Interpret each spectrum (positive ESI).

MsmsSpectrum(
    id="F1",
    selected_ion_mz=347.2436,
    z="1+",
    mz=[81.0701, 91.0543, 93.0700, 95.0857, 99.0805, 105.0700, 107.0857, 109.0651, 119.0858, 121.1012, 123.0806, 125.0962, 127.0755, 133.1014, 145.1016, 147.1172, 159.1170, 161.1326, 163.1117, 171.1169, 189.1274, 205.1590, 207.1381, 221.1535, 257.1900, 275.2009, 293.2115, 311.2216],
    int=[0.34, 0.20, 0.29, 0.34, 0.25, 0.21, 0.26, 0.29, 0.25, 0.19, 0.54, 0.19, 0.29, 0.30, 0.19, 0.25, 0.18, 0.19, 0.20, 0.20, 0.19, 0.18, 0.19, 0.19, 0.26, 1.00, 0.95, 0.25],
    ion=["C6H9+", "C7H7+", "C7H9+", "C7H11+", "C6H11O+", "C8H9+", "C8H11+", "C7H9O+", "C9H11+", "C9H13+", "C8H11O+", "C8H13O+", "C7H11O2+", "C10H13+", "C11H13+", "C11H15+", "C12H15+ (C6H20O6 lost)", "C12H17+ (C6H18O6 lost)", "C11H15O+ (C7H20O5 lost)", "C13H15+ (C5H20O6 lost)", "C13H17O+ (C5H18O5 lost)", "", "", "", "C18H25O+ (H10O5 lost)", "C18H27O2+ (H8O4 lost)", "C18H29O3+ (3 H2O lost)", "C18H31O4+ (2 H2O lost)"]
)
Likely formula C18H34O6 ([M+H]+, ion C18H35O6+). Likely class: Fatty Acyls. RT 163 s.

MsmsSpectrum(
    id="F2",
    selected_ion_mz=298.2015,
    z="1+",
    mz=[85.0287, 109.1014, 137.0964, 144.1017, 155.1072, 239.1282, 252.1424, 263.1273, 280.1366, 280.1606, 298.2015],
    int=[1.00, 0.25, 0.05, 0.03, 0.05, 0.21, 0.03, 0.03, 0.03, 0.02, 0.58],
    ion=["C4H5O2+", "C8H13+ (C8H15NO4 lost)", "C9H13O+ (C7H15NO3 lost)", "", "C9H15O2+ (C7H13NO2 lost)", "C13H19O4+ (C3H9N lost)", "", "", "", "", "C16H28NO4+ precursor"]
)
[M+H]+ of CAR 9:2, C16H27NO4 (rule-based lipid annotation). RT 164 s.

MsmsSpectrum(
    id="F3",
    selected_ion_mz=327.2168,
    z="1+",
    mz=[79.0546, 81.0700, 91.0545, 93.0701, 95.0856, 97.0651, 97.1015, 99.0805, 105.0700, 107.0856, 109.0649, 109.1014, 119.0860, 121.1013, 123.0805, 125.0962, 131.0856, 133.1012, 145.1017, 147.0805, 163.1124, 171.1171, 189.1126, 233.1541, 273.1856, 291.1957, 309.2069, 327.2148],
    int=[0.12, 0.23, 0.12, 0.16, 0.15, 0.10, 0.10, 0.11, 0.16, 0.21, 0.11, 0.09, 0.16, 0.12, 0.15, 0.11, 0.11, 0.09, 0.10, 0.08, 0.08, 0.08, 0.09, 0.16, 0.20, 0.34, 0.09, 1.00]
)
Unassigned. RT 164 s.

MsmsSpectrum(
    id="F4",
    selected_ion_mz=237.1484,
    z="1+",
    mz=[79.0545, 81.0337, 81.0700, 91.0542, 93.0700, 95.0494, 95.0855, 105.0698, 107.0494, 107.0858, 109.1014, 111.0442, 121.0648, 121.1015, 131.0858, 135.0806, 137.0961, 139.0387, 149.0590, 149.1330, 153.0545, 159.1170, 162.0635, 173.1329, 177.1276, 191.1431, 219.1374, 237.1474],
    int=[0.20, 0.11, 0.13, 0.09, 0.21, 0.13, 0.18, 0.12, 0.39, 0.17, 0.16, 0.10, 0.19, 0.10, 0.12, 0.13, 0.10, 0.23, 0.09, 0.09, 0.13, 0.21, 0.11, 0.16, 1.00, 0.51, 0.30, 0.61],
    ion=["C6H7+ (C8H14O3 lost)", "C5H5O+ (C9H16O2 lost)", "C6H9+ (C8H12O3 lost)", "C7H7+ (C7H14O3 lost)", "C7H9+ (C7H12O3 lost)", "C6H7O+ (C8H14O2 lost)", "C7H11+ (C7H10O3 lost)", "C8H9+ (C6H12O3 lost)", "C7H7O+ (C7H14O2 lost)", "C8H11+ (C6H10O3 lost)", "C8H13+ (C6H8O3 lost)", "C6H7O2+ (C8H14O lost)", "C8H9O+ (C6H12O2 lost)", "C9H13+ (C5H8O3 lost)", "C10H11+ (C4H10O3 lost)", "C9H11O+ (C5H10O2 lost)", "C9H13O+ (C5H8O2 lost)", "C7H7O3+ (C7H14 lost)", "C9H9O2+ (C5H12O lost)", "C11H17+ (C3H4O3 lost)", "C8H9O3+ (C6H12 lost)", "C12H15+ (C2H6O3 lost)", "", "C13H17+ (CH2O2 + H2O lost)", "C12H17O+ (C2H4O2 lost)", "C13H19O+ (CH2O2 lost)", "C14H19O2+ (H2O lost)", "C14H21O3+ precursor"]
)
The ion is C14H21O3+. RT 164 s.

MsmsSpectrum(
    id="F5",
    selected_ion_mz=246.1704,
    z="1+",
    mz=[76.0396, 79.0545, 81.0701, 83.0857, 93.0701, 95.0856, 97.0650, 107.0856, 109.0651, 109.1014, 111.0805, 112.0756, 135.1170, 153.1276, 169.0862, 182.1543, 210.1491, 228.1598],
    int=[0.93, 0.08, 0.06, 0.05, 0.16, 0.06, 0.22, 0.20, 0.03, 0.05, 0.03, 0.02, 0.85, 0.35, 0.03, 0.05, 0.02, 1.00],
    ion=["C2H6NO2+ (C10H18O2 lost)", "C6H7+ (C6H17NO4 lost)", "C6H9+ (C6H15NO4 lost)", "C6H11+ (C6H13NO4 lost)", "C7H9+ (C5H15NO4 lost)", "C7H11+ (C5H13NO4 lost)", "C6H9O+ (C6H15NO3 lost)", "C8H11+ (C4H13NO4 lost)", "", "C8H13+ (C4H11NO4 lost)", "", "", "C10H15+ (C2H9NO4 lost)", "C10H17O+ (C2H7NO3 lost)", "", "C11H20NO+ (CH2O2 + H2O lost)", "", "C12H22NO3+ (H2O lost)"]
)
The ion is C12H24NO4+. Likely class: Carboxylic acids and derivatives. RT 165 s.

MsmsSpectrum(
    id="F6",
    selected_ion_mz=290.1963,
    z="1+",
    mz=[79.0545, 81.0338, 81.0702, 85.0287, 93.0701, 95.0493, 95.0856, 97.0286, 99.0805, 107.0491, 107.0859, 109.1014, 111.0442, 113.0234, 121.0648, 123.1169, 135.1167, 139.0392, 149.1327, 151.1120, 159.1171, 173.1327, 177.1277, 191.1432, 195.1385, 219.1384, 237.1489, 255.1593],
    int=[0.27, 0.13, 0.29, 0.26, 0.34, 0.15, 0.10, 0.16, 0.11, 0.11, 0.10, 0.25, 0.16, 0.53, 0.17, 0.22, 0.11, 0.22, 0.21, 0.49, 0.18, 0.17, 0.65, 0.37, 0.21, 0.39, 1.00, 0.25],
    ion=["C6H7+", "C5H5O+", "C6H9+", "C4H5O2+", "C7H9+ (C7H19NO5 lost)", "C6H7O+ (C8H21NO4 lost)", "C7H11+ (C7H17NO5 lost)", "C5H5O2+ (C9H23NO3 lost)", "C6H11O+ (C8H17NO4 lost)", "C7H7O+ (C7H21NO4 lost)", "C8H11+ (C6H17NO5 lost)", "C8H13+ (C6H15NO5 lost)", "C6H7O2+ (C8H21NO3 lost)", "C5H5O3+ (C9H23NO2 lost)", "C8H9O+ (C6H19NO4 lost)", "C9H15+ (C5H13NO5 lost)", "C10H15+ (C4H13NO5 lost)", "C7H7O3+ (C7H21NO2 lost)", "C11H17+ (C3H11NO5 lost)", "C10H15O+ (C4H13NO4 lost)", "C12H15+ (C2H13NO5 lost)", "C13H17+ (CH11NO5 lost)", "C12H17O+ (C2H11NO4 lost)", "C13H19O+ (CH9NO4 lost)", "C12H19O2+ (C2H9NO3 lost)", "C14H19O2+ (H9NO3 lost)", "C14H21O3+ (2 H2O + NH3 lost)", "C14H23O4+ (H2O + NH3 lost)"]
)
The ion is C14H28NO5+. RT 165 s.

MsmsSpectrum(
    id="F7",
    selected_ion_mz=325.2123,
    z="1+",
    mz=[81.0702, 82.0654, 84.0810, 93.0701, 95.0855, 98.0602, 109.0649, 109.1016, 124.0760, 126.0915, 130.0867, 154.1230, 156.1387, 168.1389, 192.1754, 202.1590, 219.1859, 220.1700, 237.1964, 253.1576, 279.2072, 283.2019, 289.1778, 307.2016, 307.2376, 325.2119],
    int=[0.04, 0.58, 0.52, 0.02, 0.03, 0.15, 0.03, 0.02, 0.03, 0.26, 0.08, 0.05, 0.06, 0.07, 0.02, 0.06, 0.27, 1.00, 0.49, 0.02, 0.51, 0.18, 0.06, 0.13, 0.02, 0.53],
    ion=["C6H9+", "C5H8N+", "C5H10N+", "", "", "C5H8NO+", "", "", "", "C7H12NO+ (C10H17NO3 lost)", "C6H12NO2+ (C11H17NO2 lost)", "C9H16NO+ (C8H13NO3 lost)", "C9H18NO+ (C8H11NO3 lost)", "C10H18NO+ (C7H11NO3 lost)", "", "C14H20N+ (C3H9NO4 lost)", "C14H23N2+ (C3H6O4 lost)", "C14H22NO+ (C3H7NO3 lost)", "C14H25N2O+ (C3H4O3 lost)", "", "C16H27N2O2+ (CH2O2 lost)", "C15H27N2O3+ (C2H2O lost)", "", "C17H27N2O3+ (H2O lost)", "", "C17H29N2O4+ precursor"]
)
The ion is C17H29N2O4+. Likely class: Carboxylic acids and derivatives. RT 167 s.

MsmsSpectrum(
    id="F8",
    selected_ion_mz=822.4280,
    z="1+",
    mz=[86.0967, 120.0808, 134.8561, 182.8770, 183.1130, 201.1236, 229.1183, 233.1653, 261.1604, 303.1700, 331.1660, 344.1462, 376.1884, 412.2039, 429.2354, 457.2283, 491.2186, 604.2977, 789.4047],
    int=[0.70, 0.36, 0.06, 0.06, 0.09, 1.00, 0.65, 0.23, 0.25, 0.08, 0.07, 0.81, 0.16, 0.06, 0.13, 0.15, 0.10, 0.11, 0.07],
    ion=["C5H12N+", "C8H10N+", "", "", "C9H15N2O2+", "C9H17N2O3+", "C10H17N2O4+", "C14H21N2O+", "C15H21N2O2+", "C17H23N2O3+", "", "", "", "", "C19H33N4O7+", "", "", "", ""]
)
Likely formula C38H59N7O13 ([M+H]+, ion C38H60N7O13+). Likely class: Polypeptides. RT 167 s.

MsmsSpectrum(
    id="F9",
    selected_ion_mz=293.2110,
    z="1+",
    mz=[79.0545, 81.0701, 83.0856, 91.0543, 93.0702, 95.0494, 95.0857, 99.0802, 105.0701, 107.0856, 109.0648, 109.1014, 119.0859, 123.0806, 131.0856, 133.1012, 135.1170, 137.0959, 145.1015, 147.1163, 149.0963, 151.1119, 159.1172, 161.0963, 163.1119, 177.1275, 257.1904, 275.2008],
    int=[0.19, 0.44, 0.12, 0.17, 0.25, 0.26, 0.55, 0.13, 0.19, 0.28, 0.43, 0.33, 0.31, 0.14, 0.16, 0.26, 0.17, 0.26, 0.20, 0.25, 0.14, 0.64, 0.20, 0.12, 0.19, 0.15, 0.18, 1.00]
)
Not annotated. RT 168 s.

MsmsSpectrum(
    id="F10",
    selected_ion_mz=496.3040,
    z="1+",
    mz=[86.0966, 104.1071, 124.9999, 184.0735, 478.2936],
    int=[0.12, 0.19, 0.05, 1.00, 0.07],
    ion=["C5H12N+", "C5H14NO+", "C2H6O4P+", "C5H15NO4P+", "C23H45NO7P+ (H2O lost)"]
)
Lipid PC 15:0 (C23H46NO8P, [M+H]+); chains and positions are not fixed. RT 168 s.

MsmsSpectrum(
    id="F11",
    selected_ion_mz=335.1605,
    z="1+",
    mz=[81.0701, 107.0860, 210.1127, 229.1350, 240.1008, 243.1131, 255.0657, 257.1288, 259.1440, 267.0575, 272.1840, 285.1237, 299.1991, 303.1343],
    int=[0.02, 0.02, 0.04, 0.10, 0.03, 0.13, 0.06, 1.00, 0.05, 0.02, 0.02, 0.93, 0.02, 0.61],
    ion=["", "", "", "", "", "C14H15N2O2+ (C3H8O3 lost)", "", "C15H17N2O2+ (C2H6O3 lost)", "C15H19N2O2+ (C2H4O3 lost)", "", "", "C16H17N2O3+ (CH6O2 lost)", "", "C16H19N2O4+ (CH4O lost)"]
)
Likely formula C17H22N2O5 ([M+H]+, ion C17H23N2O5+). RT 169 s.

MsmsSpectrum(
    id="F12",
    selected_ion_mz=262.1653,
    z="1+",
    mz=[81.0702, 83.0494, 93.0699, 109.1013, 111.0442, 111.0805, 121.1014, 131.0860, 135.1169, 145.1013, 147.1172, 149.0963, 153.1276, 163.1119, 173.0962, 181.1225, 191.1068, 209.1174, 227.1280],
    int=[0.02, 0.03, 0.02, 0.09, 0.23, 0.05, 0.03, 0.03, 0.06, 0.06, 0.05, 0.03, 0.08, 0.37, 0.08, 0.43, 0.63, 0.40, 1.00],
    ion=["", "", "", "C8H13+ (C4H11NO5 lost)", "C6H7O2+ (C6H17NO3 lost)", "C7H11O+ (C5H13NO4 lost)", "", "", "C10H15+ (C2H9NO5 lost)", "C11H13+ (CH11NO5 lost)", "C11H15+ (CH9NO5 lost)", "", "C10H17O+ (C2H7NO4 lost)", "C11H15O+ (CH9NO4 lost)", "C12H13O+ (H11NO4 lost)", "C11H17O2+ (CH7NO3 lost)", "C12H15O2+ (H9NO3 lost)", "C12H17O3+ (2 H2O + NH3 lost)", "C12H19O4+ (H2O + NH3 lost)"]
)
Likely formula C12H20O5 ([M+NH4]+, ion C12H24NO5+). RT 169 s.
Ranked candidates for C12H20O5 [M+NH4]+: 4-Oxododecanedioic acid, O=C(O)CCCCCCCC(=O)CCC(=O)O (0.30) | 6-Oxododecanedioic acid, O=C(O)CCCCCC(=O)CCCCC(=O)O (0.04) | other (0.66)

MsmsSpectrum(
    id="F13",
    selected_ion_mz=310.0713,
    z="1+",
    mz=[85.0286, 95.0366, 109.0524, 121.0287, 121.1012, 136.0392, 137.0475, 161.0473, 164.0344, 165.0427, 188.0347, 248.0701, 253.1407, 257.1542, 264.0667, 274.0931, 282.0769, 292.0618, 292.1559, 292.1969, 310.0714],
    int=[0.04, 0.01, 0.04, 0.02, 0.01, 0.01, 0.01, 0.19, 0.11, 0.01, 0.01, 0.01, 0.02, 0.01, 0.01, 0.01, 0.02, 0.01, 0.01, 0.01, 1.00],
    ion=["C4H5O2+", "", "", "C7H5O2+ (C10H7NO3 lost)", "", "", "", "C9H7NO2+•", "C8H6NO3+ (C9H6O2 lost)", "", "C10H6NO3+ (C7H6O2 lost)", "C16H10NO2+ (CH2O3 lost)", "", "", "C16H10NO3+ (CH2O2 lost)", "", "C16H12NO4+ (CO lost)", "", "", "", "C17H12NO5+ precursor"]
)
The ion is C17H12NO5+. RT 170 s.

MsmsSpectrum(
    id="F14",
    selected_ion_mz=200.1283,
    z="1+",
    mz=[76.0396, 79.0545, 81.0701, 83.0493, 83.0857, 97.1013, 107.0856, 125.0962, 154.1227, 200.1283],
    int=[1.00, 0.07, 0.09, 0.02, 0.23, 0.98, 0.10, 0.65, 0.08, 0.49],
    ion=["C2H6NO2+ (C8H12O lost)", "C6H7+ (C4H11NO3 lost)", "C6H9+ (C4H9NO3 lost)", "", "C6H11+ (C4H7NO3 lost)", "C7H13+ (C3H5NO3 lost)", "C8H11+ (C2H7NO3 lost)", "C8H13O+ (C2H5NO2 lost)", "C9H16NO+ (CH2O2 lost)", "C10H18NO3+ precursor"]
)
The ion is C10H18NO3+. Likely class: Carboxylic acids and derivatives. RT 170 s.

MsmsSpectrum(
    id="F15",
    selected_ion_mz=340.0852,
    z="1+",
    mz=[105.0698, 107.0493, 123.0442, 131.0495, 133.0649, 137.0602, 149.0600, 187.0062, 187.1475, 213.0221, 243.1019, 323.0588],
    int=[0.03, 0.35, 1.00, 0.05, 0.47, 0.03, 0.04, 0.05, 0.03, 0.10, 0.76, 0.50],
    ion=["", "C7H7O+", "C7H7O2+", "C9H7O+", "C9H9O+", "", "", "C7H7O4S+ (C8H11NO2 lost)", "", "C9H9O4S+ (C6H9NO2 lost)", "C15H15O3+ (H3NO3S lost)", "C15H15O6S+ (NH3 lost)"]
)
Likely formula C15H14O6S ([M+NH4]+, ion C15H18NO6S+). RT 171 s.
Ranked candidates for C15H14O6S [M+NH4]+: O=S(=O)(O)Oc1ccc(C2COc3cc(O)ccc3C2)cc1 (0.24) | O=S(=O)(O)Oc1cccc(C2COc3cc(O)ccc3C2)c1 (in silico) (0.03) | O=S(=O)(O)Oc1ccc2c(c1)OCC(c1ccc(O)cc1)C2 (in silico) (0.03) | other (0.70)

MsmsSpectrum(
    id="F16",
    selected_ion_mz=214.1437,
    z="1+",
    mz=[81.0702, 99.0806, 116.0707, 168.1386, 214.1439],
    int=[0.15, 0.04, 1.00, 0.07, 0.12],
    ion=["C6H9+ (C5H11NO3 lost)", "C6H11O+ (C5H9NO2 lost)", "C5H10NO2+ (C6H10O lost)", "C10H18NO+ (CH2O2 lost)", "C11H20NO3+ precursor"]
)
Likely formula C11H19NO3 ([M+H]+, ion C11H20NO3+). Likely class: Carboxylic acids and derivatives. RT 172 s.
Ranked candidates for C11H19NO3 [M+H]+: 1-(4-methylpentanoyl)pyrrolidine-2-carboxylic acid, CC(C)CCC(=O)N1CCCC1C(=O)O (in silico) (0.10) | 1-hexanoylpyrrolidine-2-carboxylic acid, CCCCCC(=O)N1CCCC1C(=O)O (0.04) | other (0.86)

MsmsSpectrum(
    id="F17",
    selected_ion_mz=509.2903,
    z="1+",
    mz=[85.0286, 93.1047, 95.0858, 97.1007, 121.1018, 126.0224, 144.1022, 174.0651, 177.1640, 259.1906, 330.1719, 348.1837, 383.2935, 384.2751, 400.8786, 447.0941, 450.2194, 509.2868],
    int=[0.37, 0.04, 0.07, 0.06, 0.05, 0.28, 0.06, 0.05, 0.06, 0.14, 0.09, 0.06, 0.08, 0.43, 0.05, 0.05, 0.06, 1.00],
    ion=["C4H5O2+", "", "C7H11+", "C7H13+", "C9H13+", "C2H8NO3S+", "C7H14NO2+", "", "C13H21+", "C14H27O4+", "", "C16H30NO5S+ (C7H15NO3 lost)", "", "C21H38NO5+ (C2H7NO3S lost)", "", "", "", "C23H45N2O8S+ precursor"]
)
Likely formula C23H44N2O8S ([M+H]+, ion C23H45N2O8S+). Likely class: Fatty Acyls. RT 175 s.
Ranked candidates for C23H44N2O8S [M+H]+: C[N+](C)(C)CC(CC(=O)[O-])OC(=O)CCCCCCCCCCCCC(=O)NCCS(=O)(=O)O (in silico) (0.22) | other (0.78)

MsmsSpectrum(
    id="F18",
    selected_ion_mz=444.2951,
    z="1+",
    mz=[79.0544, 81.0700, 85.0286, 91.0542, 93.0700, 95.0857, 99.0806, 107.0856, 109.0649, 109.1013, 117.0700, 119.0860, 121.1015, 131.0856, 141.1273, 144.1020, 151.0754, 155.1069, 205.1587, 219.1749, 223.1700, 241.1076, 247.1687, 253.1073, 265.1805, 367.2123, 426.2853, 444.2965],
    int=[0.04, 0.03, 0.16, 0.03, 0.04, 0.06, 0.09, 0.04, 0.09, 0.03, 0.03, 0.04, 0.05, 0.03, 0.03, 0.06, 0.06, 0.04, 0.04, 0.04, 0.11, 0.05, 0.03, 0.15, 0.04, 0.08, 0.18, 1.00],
    ion=["C6H7+", "C6H9+", "C4H5O2+", "C7H7+", "C7H9+", "C7H11+", "C6H11O+", "C8H11+", "C7H9O+", "C8H13+", "C9H9+", "C9H11+", "C9H13+", "C10H11+", "C9H17O+", "C7H14NO2+", "C9H11O2+", "C9H15O2+", "C14H21O+", "C15H23O+", "C14H23O2+", "C12H17O5+", "", "", "C16H25O3+ (C7H17NO4 lost)", "C20H31O6+ (C3H11NO lost)", "C23H40NO6+ (H2O lost)", "C23H42NO7+ precursor"]
)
Ion formula probably C23H42NO7+. RT 175 s.

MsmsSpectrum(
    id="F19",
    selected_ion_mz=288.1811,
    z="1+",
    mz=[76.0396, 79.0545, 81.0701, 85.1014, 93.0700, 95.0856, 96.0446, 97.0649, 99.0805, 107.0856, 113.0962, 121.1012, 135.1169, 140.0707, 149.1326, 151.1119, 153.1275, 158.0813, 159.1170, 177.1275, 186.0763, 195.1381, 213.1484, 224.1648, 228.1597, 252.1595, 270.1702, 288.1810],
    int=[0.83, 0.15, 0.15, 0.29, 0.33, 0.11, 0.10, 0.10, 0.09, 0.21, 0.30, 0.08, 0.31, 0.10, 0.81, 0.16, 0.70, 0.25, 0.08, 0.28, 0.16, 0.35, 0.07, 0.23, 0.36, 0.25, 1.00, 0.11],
    ion=["C2H6NO2+", "C6H7+", "C6H9+", "C6H13+", "C7H9+ (C7H17NO5 lost)", "C7H11+ (C7H15NO5 lost)", "C5H6NO+ (C9H20O4 lost)", "C6H9O+ (C8H17NO4 lost)", "C6H11O+ (C8H15NO4 lost)", "C8H11+ (C6H15NO5 lost)", "C7H13O+ (C7H13NO4 lost)", "C9H13+ (C5H13NO5 lost)", "C10H15+ (C4H11NO5 lost)", "C7H10NO2+ (C7H16O3 lost)", "C11H17+ (C3H9NO5 lost)", "C10H15O+ (C4H11NO4 lost)", "C10H17O+ (C4H9NO4 lost)", "C7H12NO3+ (C7H14O2 lost)", "C12H15+ (C2H11NO5 lost)", "C12H17O+ (C2H9NO4 lost)", "C8H12NO4+ (C6H14O lost)", "C12H19O2+ (C2H7NO3 lost)", "C12H21O3+ (C2H5NO2 lost)", "C13H22NO2+ (CH2O2 + H2O lost)", "C12H22NO3+ (C2H4O2 lost)", "C14H22NO3+ (2 H2O lost)", "C14H24NO4+ (H2O lost)", "C14H26NO5+ precursor"]
)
Likely formula C14H25NO5 ([M+H]+, ion C14H26NO5+). Likely class: Carboxylic acids and derivatives. RT 178 s.

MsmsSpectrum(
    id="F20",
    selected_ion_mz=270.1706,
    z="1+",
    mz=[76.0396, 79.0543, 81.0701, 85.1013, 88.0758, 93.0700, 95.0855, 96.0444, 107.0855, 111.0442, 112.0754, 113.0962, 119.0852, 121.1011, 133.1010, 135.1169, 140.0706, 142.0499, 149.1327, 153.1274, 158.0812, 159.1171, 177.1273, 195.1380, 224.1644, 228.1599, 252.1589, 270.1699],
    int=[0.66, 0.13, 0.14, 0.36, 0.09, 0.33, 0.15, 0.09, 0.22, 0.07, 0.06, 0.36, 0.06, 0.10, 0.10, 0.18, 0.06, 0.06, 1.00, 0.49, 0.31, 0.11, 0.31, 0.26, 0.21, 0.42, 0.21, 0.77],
    ion=["C2H6NO2+ (C12H18O2 lost)", "C6H7+ (C8H17NO4 lost)", "C6H9+ (C8H15NO4 lost)", "C6H13+ (C8H11NO4 lost)", "C4H10NO+ (C10H14O3 lost)", "C7H9+ (C7H15NO4 lost)", "C7H11+ (C7H13NO4 lost)", "C5H6NO+ (C9H18O3 lost)", "C8H11+ (C6H13NO4 lost)", "C6H7O2+ (C8H17NO2 lost)", "C6H10NO+ (C8H14O3 lost)", "C7H13O+ (C7H11NO3 lost)", "C9H11+ (C5H13NO4 lost)", "C9H13+ (C5H11NO4 lost)", "C10H13+ (C4H11NO4 lost)", "C10H15+ (C4H9NO4 lost)", "C7H10NO2+ (C7H14O2 lost)", "C6H8NO3+ (C8H16O lost)", "C11H17+ (C3H7NO4 lost)", "C10H17O+ (C4H7NO3 lost)", "C7H12NO3+ (C7H12O lost)", "C12H15+ (C2H9NO4 lost)", "C12H17O+ (C2H7NO3 lost)", "C12H19O2+ (C2H5NO2 lost)", "C13H22NO2+ (CH2O2 lost)", "C12H22NO3+ (C2H2O lost)", "C14H22NO3+ (H2O lost)", "C14H24NO4+ precursor"]
)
The ion is C14H24NO4+. Likely class: Carboxylic acids and derivatives. RT 178 s.

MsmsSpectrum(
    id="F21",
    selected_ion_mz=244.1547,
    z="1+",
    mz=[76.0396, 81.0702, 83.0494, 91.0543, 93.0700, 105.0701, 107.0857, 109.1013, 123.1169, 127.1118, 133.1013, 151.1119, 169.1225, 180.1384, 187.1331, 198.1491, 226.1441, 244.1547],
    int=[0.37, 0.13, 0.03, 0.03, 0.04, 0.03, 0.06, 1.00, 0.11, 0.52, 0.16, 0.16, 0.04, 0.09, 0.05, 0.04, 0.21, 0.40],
    ion=["C2H6NO2+ (C10H16O2 lost)", "C6H9+ (C6H13NO4 lost)", "", "", "", "", "C8H11+ (C4H11NO4 lost)", "C8H13+ (C4H9NO4 lost)", "C9H15+ (C3H7NO4 lost)", "C8H15O+ (C4H7NO3 lost)", "C10H13+ (C2H9NO4 lost)", "C10H15O+ (C2H7NO3 lost)", "C10H17O2+ (C2H5NO2 lost)", "C11H18NO+ (CH2O2 + H2O lost)", "C10H19O3+ (C2H3NO lost)", "", "C12H20NO3+ (H2O lost)", "C12H22NO4+ precursor"]
)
The ion is C12H22NO4+. Likely class: Carboxylic acids and derivatives. RT 181 s.

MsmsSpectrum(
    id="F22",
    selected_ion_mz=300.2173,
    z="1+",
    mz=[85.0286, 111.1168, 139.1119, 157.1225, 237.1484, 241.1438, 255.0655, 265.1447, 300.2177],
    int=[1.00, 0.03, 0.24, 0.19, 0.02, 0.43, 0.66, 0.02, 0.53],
    ion=["C4H5O2+", "", "C9H15O+ (C7H15NO3 lost)", "C9H17O2+ (C7H13NO2 lost)", "", "C13H21O4+ (C3H9N lost)", "", "", "C16H30NO4+ precursor"]
)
[M+H]+ of CAR 9:1, C16H29NO4 (rule-based lipid annotation). The chain is known only by its carbons and double bonds. RT 182 s.

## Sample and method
Organism: Mus musculus
Instrument: Q Exactive
Preparation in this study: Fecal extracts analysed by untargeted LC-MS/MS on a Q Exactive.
Run details: treatment: BSH active (BSH+); material: feces; medium: normal chow diet
Study: BSH diet mouse fecal QE
Keywords: bile, bile salt hydrolase, diet, fecal
